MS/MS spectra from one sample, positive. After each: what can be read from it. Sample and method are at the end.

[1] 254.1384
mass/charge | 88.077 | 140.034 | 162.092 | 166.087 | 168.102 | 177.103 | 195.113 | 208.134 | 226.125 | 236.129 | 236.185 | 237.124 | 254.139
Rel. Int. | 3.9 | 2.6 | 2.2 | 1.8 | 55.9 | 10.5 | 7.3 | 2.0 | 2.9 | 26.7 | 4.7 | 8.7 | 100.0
assignment | C4H10NO+ | C6H6NO3+ | - | - | C9H14NO2+ | - | - | - | - | C13H18NO3+ | - | - | precursor
Interpretation: Composition C13H20NO4+; not identified further. (p = 0.91). RT = 618 s

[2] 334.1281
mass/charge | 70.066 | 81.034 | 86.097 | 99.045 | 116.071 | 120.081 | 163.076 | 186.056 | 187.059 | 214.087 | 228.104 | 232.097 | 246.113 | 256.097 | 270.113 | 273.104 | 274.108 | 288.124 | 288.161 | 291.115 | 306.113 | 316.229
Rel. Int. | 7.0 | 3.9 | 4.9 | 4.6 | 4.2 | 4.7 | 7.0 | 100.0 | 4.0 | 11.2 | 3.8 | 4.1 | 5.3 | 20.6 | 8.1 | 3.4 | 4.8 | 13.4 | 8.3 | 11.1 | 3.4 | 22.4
assignment | C4H8N+ | - | C5H12N+ | C5H7O2+ | C5H10NO2+ | C8H10N+ | C10H11O2+ | C11H8NO2+ | - | C13H12NO2+ | - | - | - | C15H14NO3+ | C16H16NO3+ | - | C15H16NO4+ | C16H18NO4+ | - | - | - | -
Interpretation: Composition C17H20NO6+; not identified further. (p = 0.97). RT = 620 s

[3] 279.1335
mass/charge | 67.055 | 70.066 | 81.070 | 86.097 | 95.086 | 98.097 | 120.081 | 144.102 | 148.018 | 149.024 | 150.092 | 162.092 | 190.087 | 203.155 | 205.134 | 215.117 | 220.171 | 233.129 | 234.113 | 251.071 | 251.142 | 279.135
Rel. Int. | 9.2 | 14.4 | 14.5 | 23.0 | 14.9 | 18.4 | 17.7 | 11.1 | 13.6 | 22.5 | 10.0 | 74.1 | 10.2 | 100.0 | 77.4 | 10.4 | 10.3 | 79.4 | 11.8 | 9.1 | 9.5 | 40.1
assignment | C5H7+ | C4H8N+ | C6H9+ | C5H12N+ | C7H11+ | C6H12N+ | C8H10N+ | C7H14NO2+ | - | C8H5O3+ | C9H12NO+ | C10H12NO+ | C11H12NO2+ | - | C12H17N2O+ | - | - | C13H17N2O2+ | C13H16NO3+ | - | - | precursor
Interpretation: Ion C14H19N2O4+, likely [M+H]+ of C14H18N2O4; structure open. (p = 0.79). RT = 621 s

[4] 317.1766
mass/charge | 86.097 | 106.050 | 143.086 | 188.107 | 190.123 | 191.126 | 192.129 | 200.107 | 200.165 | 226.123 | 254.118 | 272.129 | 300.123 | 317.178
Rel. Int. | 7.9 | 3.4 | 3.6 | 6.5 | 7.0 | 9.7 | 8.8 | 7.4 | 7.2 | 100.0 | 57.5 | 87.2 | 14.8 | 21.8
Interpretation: Not annotated. RT = 622 s

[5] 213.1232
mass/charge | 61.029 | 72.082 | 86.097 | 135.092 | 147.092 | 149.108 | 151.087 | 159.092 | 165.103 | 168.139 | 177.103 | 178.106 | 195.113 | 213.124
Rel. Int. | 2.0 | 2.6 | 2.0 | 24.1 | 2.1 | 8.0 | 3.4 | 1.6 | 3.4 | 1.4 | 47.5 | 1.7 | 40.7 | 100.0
assignment | C2H5O2+ | C4H10N+ | C5H12N+ | C8H11N2+ | C9H11N2+ | C9H13N2+ | C8H11N2O+ | - | C9H13N2O+ | - | C10H13N2O+ | - | C10H15N2O2+ | precursor
Interpretation: Ion C10H17N2O3+, likely [M+H]+ of C10H16N2O3; structure open. (p = 0.99). RT = 623 s.
Chance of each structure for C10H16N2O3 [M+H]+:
8% Cc1cnc(C)c(CC(O)C(O)CO)n1 (in silico)
7% 4-(5,6-dimethylpyrazin-2-yl)butane-1,2,3-triol, Cc1ncc(CC(O)C(O)CO)nc1C
4% Cc1cnc(CC(O)C(O)CO)c(C)n1 (in silico)
81% something else

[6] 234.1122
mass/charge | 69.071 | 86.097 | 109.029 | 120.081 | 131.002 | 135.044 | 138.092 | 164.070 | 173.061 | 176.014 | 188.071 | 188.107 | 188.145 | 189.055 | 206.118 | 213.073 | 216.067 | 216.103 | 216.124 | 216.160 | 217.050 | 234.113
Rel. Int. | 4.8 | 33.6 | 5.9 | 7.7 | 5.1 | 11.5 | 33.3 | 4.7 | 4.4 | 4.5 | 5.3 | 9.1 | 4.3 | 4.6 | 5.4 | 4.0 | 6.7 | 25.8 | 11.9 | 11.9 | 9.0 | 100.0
assignment | C5H9+ | C5H12N+ | C6H5O2+ | C8H10N+ | - | C8H7O2+ | C8H12NO+ | - | C11H9O2+ | - | C11H10NO2+ | C12H14NO+ | - | C11H9O3+ | C12H16NO2+ | - | - | C13H14NO2+ | - | - | - | precursor
Interpretation: Composition C13H16NO3+; not identified further. (p = 0.99). RT = 626 s

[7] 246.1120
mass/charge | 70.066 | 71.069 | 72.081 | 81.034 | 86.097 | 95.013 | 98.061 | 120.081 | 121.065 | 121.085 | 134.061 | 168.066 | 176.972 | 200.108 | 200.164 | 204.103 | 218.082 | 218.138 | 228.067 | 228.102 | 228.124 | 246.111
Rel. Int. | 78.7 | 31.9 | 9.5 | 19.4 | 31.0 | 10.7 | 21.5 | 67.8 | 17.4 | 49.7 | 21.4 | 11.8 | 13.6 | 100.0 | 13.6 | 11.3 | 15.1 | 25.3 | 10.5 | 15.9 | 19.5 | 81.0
assignment | C4H8N+ | - | C4H10N+ | C5H5O+ | - | C5H3O2+ | C5H8NO+ | C8H10N+ | C8H9O+ | - | C8H8NO+ | C8H10NO3+ | - | C13H14NO+ | - | C12H14NO2+ | C12H12NO3+ | - | - | - | - | precursor
Interpretation: Composition C14H16NO3+; not identified further. (p = 1.00). RT = 628 s

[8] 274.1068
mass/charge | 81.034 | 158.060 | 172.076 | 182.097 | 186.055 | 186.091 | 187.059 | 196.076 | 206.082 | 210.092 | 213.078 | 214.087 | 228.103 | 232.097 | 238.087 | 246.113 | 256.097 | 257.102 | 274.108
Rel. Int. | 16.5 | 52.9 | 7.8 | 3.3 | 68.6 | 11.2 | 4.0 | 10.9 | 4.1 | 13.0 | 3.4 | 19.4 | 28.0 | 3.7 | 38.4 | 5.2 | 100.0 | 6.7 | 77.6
assignment | C5H5O+ | C10H8NO+ | C11H10NO+ | - | C11H8NO2+ | - | - | C13H10NO+ | C11H12NO3+ | C14H12NO+ | - | C13H12NO2+ | C14H14NO2+ | - | C15H12NO2+ | C14H16NO3+ | C15H14NO3+ | - | precursor
Interpretation: Composition C15H16NO4+; not identified further. (p = 0.99). RT = 630 s

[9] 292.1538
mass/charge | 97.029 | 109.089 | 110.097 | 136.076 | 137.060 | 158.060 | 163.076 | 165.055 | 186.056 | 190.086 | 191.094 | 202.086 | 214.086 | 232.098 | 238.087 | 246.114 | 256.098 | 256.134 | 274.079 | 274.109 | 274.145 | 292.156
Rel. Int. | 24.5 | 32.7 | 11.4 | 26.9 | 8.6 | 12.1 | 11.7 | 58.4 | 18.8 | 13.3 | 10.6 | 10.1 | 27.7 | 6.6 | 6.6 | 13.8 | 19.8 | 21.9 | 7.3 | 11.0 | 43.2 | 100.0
assignment | C5H5O2+ | - | C7H12N+ | C8H10NO+ | C8H9O2+ | C10H8NO+ | C10H11O2+ | C9H9O3+ | - | C11H12NO2+ | C11H13NO2+• | - | C13H12NO2+ | C13H14NO3+ | - | C14H16NO3+ | - | C16H18NO2+ | - | - | C16H20NO3+ | precursor
Interpretation: Composition C16H22NO4+; not identified further. (p = 0.91). RT = 630 s

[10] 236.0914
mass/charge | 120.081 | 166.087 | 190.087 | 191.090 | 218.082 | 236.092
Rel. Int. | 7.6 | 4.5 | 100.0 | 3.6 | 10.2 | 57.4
assignment | C8H10N+ | C9H12NO2+ | C11H12NO2+ | - | C12H12NO3+ | precursor
Interpretation: Ion C12H14NO4+, likely [M+H]+ of C12H13NO4; structure open. (p = 0.98). RT = 631 s.
Chance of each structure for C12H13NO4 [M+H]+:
30% 2-(2-oxopropanoylamino)-3-phenylpropanoic acid, CC(=O)C(=O)NC(Cc1ccccc1)C(=O)O
9% 2-[[(2S)-oxirane-2-carbonyl]amino]-3-phenylpropanoic acid, O=C(O)C(Cc1ccccc1)NC(=O)C1CO1
61% something else

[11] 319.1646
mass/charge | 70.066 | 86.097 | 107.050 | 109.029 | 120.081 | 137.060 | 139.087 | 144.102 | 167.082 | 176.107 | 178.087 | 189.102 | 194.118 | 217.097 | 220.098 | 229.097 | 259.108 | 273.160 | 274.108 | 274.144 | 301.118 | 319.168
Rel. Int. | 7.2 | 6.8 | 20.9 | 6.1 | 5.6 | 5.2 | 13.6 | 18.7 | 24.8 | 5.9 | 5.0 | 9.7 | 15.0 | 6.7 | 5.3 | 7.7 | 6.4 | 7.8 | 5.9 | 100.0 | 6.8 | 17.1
assignment | C4H8N+ | C5H12N+ | C7H7O+ | C6H5O2+ | C8H10N+ | C8H9O2+ | C7H11N2O+ | C7H14NO2+ | C8H11N2O2+ | C11H14NO+ | C10H12NO2+ | C11H13N2O+ | C11H16NO2+ | C12H13N2O2+ | C12H14NO3+ | - | C14H15N2O3+ | C16H21N2O2+ | - | C16H20NO3+ | - | precursor
Interpretation: Ion C17H23N2O4+, likely [M+H]+ of C17H22N2O4; structure open. (p = 0.78). RT = 631 s

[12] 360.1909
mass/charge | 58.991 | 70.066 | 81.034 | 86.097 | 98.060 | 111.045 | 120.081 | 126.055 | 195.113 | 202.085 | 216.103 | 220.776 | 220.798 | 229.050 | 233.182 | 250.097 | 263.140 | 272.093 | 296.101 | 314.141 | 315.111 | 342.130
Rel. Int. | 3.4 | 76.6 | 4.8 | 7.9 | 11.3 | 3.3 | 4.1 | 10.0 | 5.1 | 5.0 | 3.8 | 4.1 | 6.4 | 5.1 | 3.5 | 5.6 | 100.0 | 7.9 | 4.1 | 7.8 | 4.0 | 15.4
assignment | - | C4H8N+ | C5H5O+ | C5H12N+ | C5H8NO+ | - | C8H10N+ | C6H8NO2+ | C10H15N2O2+ | - | - | - | - | C13H9O4+ | - | - | C14H19N2O3+ | C15H14NO4+ | - | C18H20NO4+ | - | -
Interpretation: Ion C19H26N3O4+, likely [M+H]+ of C19H25N3O4; structure open. Likely class: Polypeptides. (p = 0.95). RT = 632 s.
Chance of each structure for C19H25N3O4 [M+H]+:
46% Pro-Pro-Phe, O=C(O)C(Cc1ccccc1)NC(=O)C1CCCN1C(=O)C1CCCN1
54% something else

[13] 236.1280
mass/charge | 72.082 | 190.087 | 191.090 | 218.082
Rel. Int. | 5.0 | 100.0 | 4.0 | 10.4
assignment | C4H10N+ | C11H12NO2+ | - | -
Interpretation: Tentative composition C13H18NO3+. (p = 0.88). RT = 632 s

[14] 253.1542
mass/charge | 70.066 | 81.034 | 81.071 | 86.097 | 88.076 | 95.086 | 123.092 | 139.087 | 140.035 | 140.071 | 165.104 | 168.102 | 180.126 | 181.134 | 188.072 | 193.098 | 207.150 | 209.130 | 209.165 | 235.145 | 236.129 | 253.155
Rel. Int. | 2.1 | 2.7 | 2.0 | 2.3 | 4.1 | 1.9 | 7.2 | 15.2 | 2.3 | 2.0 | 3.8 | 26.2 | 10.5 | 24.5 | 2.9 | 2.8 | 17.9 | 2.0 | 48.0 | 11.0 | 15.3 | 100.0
assignment | C4H8N+ | C5H5O+ | C6H9+ | C5H12N+ | C4H10NO+ | C7H11+ | C7H11N2+ | C7H11N2O+ | C6H6NO3+ | C7H10NO2+ | C9H13N2O+ | C9H14NO2+ | C10H16N2O+• | C10H17N2O+ | - | C10H13N2O2+ | C12H19N2O+ | C11H17N2O2+ | C12H21N2O+ | C13H19N2O2+ | C13H18NO3+ | precursor
Interpretation: Tentative composition C13H21N2O3+. (p = 0.84). RT = 633 s

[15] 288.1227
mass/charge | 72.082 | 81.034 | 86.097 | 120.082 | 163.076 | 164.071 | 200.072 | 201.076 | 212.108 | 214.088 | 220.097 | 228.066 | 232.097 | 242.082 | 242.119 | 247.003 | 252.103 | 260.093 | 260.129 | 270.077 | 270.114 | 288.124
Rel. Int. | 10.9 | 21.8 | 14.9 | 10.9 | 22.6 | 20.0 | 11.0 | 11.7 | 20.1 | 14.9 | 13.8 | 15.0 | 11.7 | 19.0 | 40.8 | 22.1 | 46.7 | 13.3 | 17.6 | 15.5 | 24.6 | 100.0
assignment | C4H10N+ | C5H5O+ | C5H12N+ | C8H10N+ | C10H11O2+ | C9H10NO2+ | C12H10NO2+ | - | C14H14NO+ | C13H12NO2+ | C12H14NO3+ | C13H10NO3+ | C13H14NO3+ | C14H12NO3+ | C15H16NO2+ | - | C16H14NO2+ | C14H14NO4+ | C15H18NO3+ | - | C16H16NO3+ | precursor
Interpretation: Composition C16H18NO4+; not identified further. (p = 1.00). RT = 633 s

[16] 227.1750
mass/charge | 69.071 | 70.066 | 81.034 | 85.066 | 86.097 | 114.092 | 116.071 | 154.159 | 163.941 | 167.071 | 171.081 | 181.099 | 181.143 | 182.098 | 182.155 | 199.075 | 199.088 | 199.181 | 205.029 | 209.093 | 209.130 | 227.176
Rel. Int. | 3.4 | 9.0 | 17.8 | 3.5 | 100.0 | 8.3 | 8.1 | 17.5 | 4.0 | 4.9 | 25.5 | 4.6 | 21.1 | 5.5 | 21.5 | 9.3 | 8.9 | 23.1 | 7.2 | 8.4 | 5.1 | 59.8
assignment | - | C4H8N+ | C5H5O+ | - | C5H12N+ | C6H12NO+ | C5H10NO2+ | C10H20N+ | - | - | - | - | - | - | C11H20NO+ | - | - | C11H23N2O+ | - | - | - | precursor
Interpretation: Ion C12H23N2O2+, likely [M+H]+ of C12H22N2O2; structure open. (p = 0.93). RT = 635 s

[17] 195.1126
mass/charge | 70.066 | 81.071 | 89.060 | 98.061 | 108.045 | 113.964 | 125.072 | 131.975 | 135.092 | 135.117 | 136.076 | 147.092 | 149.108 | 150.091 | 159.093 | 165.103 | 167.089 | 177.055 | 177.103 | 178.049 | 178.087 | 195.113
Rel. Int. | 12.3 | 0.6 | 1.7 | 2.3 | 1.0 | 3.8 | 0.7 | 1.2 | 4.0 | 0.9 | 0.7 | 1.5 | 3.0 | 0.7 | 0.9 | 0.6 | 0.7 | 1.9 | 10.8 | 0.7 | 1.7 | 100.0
assignment | C4H8N+ | C6H9+ | - | C5H8NO+ | C6H6NO+ | - | C6H9N2O+ | - | C8H11N2+ | - | C8H10NO+ | C9H11N2+ | C9H13N2+ | C9H12NO+ | C10H11N2+ | C9H13N2O+ | - | - | C10H13N2O+ | - | C10H12NO2+ | precursor
Interpretation: Composition C10H15N2O2+; not identified further. Possibly formed in the source. (p = 0.99). RT = 636 s

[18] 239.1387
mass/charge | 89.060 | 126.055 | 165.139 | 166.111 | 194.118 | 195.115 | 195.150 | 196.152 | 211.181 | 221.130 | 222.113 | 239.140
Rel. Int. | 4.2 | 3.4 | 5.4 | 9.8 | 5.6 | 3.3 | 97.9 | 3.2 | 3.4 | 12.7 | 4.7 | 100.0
assignment | - | - | C10H17N2+ | C9H14N2O+• | C11H16NO2+ | - | C11H19N2O+ | - | - | C12H17N2O2+ | C12H16NO3+ | precursor
Interpretation: Composition C12H19N2O3+; not identified further. (p = 0.99). RT = 639 s

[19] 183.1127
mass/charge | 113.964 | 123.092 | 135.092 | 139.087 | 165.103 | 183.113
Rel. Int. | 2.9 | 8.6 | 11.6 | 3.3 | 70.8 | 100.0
assignment | - | C7H11N2+ | C8H11N2+ | C7H11N2O+ | C9H13N2O+ | precursor
Interpretation: Composition C9H15N2O2+; not identified further. (p = 0.99). RT = 641 s

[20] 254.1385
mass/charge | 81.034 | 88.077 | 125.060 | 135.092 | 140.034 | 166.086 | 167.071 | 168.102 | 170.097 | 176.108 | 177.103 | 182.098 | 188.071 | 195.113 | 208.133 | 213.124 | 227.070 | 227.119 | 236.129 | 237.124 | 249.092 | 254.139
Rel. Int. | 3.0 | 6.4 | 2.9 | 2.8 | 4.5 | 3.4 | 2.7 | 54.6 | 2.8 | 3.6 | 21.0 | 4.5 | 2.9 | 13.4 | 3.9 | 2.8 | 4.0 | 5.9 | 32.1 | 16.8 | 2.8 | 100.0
assignment | C5H5O+ | C4H10NO+ | C7H9O2+ | - | C6H6NO3+ | C9H12NO2+ | C9H11O3+ | C9H14NO2+ | C12H12N+ | C11H14NO+ | - | C13H12N+ | C11H10NO2+ | - | C12H18NO2+ | - | - | - | C13H18NO3+ | - | - | precursor
Interpretation: Composition C13H20NO4+; not identified further. (p = 0.91). RT = 641 s

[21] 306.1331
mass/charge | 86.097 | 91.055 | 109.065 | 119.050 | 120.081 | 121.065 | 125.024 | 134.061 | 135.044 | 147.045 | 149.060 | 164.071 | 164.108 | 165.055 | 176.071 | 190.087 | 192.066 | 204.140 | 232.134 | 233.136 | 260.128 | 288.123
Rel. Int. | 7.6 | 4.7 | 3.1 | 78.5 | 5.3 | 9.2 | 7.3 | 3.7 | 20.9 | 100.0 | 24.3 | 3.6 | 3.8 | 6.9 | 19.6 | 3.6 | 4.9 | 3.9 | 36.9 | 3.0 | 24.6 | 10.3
assignment | C5H12N+ | C7H7+ | - | C8H7O+ | C8H10N+ | C8H9O+ | C6H5O3+ | - | C8H7O2+ | C9H7O2+ | C9H9O2+ | - | - | C9H9O3+ | C10H10NO2+ | - | C10H10NO3+ | - | C14H18NO2+ | - | - | -
Interpretation: Composition C16H20NO5+; not identified further. (p = 1.00). RT = 645 s

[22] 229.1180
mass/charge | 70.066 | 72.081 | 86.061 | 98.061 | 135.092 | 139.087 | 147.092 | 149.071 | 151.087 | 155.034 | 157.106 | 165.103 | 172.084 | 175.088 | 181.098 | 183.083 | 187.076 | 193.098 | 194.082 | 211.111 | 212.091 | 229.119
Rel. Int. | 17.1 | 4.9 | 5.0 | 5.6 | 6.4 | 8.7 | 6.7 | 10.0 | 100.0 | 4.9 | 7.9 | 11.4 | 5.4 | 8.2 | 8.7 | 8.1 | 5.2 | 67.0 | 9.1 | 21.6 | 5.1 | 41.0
assignment | C4H8N+ | C4H10N+ | C4H8NO+ | C5H8NO+ | C8H11N2+ | C7H11N2O+ | C9H11N2+ | C8H9N2O+ | C8H11N2O+ | C7H7O4+ | - | C9H13N2O+ | - | C10H11N2O+ | C9H13N2O2+ | - | - | C10H13N2O2+ | C10H12NO3+ | - | - | precursor
Interpretation: Ion C10H17N2O4+, likely [M+H]+ of C10H16N2O4; structure open. Likely class: Diazines. (p = 0.97). RT = 646 s

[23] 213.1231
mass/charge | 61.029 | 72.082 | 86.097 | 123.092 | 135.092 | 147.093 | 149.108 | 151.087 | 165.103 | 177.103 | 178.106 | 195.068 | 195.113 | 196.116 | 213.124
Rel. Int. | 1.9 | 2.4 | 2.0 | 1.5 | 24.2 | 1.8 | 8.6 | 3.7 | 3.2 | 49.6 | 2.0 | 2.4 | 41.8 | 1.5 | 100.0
assignment | - | C4H10N+ | - | - | C8H11N2+ | - | C9H13N2+ | C8H11N2O+ | C9H13N2O+ | C10H13N2O+ | - | - | C10H15N2O2+ | - | precursor
Interpretation: Ion C10H17N2O3+, likely [M+H]+ of C10H16N2O3; structure open. (p = 0.99). RT = 646 s.
Chance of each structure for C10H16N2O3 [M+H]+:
8% Cc1cnc(C)c(CC(O)C(O)CO)n1 (in silico)
7% 4-(5,6-dimethylpyrazin-2-yl)butane-1,2,3-triol, Cc1ncc(CC(O)C(O)CO)nc1C
4% Cc1cnc(CC(O)C(O)CO)c(C)n1 (in silico)
81% something else

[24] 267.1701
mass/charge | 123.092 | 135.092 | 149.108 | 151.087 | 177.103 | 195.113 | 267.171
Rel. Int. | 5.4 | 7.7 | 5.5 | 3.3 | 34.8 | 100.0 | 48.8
assignment | C7H11N2+ | C8H11N2+ | C9H13N2+ | - | C10H13N2O+ | C10H15N2O2+ | precursor
Interpretation: Composition C14H23N2O3+; not identified further. (p = 0.99). RT = 650 s

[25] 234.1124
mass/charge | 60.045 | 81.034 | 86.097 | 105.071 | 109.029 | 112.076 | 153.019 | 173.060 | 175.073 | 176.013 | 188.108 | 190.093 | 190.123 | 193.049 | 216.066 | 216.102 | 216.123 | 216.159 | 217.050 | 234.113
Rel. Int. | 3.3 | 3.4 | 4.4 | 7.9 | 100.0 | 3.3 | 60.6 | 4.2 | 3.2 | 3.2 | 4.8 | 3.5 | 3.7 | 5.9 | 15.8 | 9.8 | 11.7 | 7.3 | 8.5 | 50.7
assignment | - | - | C5H12N+ | C8H9+ | C6H5O2+ | - | - | C11H9O2+ | - | - | C12H14NO+ | - | - | - | - | - | - | - | - | precursor
Interpretation: Composition C13H16NO3+; not identified further. (p = 0.98). RT = 650 s

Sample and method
Source given for the study: cereal vinegar sediment (food)
MS platform: Q Exactive HF-X
Preparation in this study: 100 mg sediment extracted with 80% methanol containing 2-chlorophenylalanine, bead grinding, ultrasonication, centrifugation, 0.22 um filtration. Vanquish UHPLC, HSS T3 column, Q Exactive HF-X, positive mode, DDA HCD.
Extract: 80% methanol
Material: cereal vinegar sediment
Method: positive mode, HSS T3, Q Exactive HF-X
Dataset: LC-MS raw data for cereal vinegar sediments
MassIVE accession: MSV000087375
